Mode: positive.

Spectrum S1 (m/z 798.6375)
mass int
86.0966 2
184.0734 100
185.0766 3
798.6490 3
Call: Ion C46H89NO7P+, likely [M+H]+ of C46H88NO7P; structure open. Class: Glycerophospholipids. (p = 1.00).
Peaks: 184.0734 C5H15NO4P+

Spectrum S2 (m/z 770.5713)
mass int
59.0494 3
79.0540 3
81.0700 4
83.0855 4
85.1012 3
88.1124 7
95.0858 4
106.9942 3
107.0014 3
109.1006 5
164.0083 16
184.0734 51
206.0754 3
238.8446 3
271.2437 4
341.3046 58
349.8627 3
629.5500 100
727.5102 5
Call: Ion formula C43H81NO8P+; adduct and structure open. Class: Glycerophospholipids. (p = 1.00).
Peaks: 629.5500 C41H73O4+ (loss of C2H8NO4P); 341.3046 C21H41O3+; 184.0734 C5H15NO4P+; 109.1006 C8H13+; 95.0858 C7H11+; 88.1124 C5H14N+; 81.0700 C6H9+

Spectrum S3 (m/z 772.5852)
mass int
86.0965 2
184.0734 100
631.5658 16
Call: Ion formula C43H83NO8P+; adduct and structure open. Class: Glycerophospholipids. (p = 1.00).
Peaks: 631.5658 C41H75O4+ (loss of C2H8NO4P); 184.0734 C5H15NO4P+

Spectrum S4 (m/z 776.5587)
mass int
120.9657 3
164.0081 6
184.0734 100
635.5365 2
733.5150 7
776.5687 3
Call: Ion formula C43H80NNaO7P+; adduct and structure open. This ion alone may not settle the call. (p = 0.98).
Peaks: 733.5150 C41H75NaO7P+ (loss of C2H5N); 164.0081 C2H8NNaO4P+

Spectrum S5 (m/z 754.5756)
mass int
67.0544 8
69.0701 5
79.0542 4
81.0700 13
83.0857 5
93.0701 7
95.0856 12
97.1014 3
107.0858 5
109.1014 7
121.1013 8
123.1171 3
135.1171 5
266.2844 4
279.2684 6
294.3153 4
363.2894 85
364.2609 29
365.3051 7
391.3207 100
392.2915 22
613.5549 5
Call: Ion formula C43H81NO7P+; adduct and structure open. Class: Glycerophospholipids. (p = 1.00).
Peaks: 613.5549 C41H73O3+ (loss of C2H8NO4P); 392.2915 C20H43NO4P+; 391.3207 C25H43O3+; 365.3051 C23H41O3+; 364.2609 C18H39NO4P+; 363.2894 C23H39O3+; 294.3153 C20H40N+; 279.2684 C19H35O+; 266.2844 C18H36N+; 135.1171 C10H15+; 121.1013 C9H13+; 109.1014 C8H13+; 107.0858 C8H11+; 95.0856 C7H11+; 93.0701 C7H9+; 83.0857 C6H11+; 81.0700 C6H9+; 69.0701 C5H9+; 67.0544 C5H7+

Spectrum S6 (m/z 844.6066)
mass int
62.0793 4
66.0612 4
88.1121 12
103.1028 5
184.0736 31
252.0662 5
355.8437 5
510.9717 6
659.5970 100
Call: PS 40:2, C46H86NO10P, [M+H]+; phosphatidylserine by its class-specific fragments.
Peaks: 659.5970 C43H79O4+ (loss of C3H8NO6P); 252.0662 C15H10NO3+; 88.1121 C5H14N+

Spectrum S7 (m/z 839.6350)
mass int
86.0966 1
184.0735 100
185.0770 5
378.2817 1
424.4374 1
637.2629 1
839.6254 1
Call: Unassigned.

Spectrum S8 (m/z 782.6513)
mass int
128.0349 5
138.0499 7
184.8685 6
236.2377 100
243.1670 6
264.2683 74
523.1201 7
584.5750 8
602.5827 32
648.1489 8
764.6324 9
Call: Lipid: HexCer 40:2;O2 (C46H87NO8, [M+H]+).
Peaks: 584.5750 C40H74NO+ (loss of C6H14O7); 264.2683 C18H34N+; 236.2377 C16H30N+; 128.0349 C5H6NO3+

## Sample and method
Sample origin: Homo sapiens
Instrument: Thermo Q Exactive Orbitrap
Preparation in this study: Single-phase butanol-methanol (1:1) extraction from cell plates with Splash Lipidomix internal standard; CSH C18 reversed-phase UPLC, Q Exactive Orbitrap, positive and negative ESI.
Method: positive polarity, reversed-phase C18
Extract: butanol-methanol (1:1)
Strain: LNCaP AI
Material: LNCaP AI cells
Sample: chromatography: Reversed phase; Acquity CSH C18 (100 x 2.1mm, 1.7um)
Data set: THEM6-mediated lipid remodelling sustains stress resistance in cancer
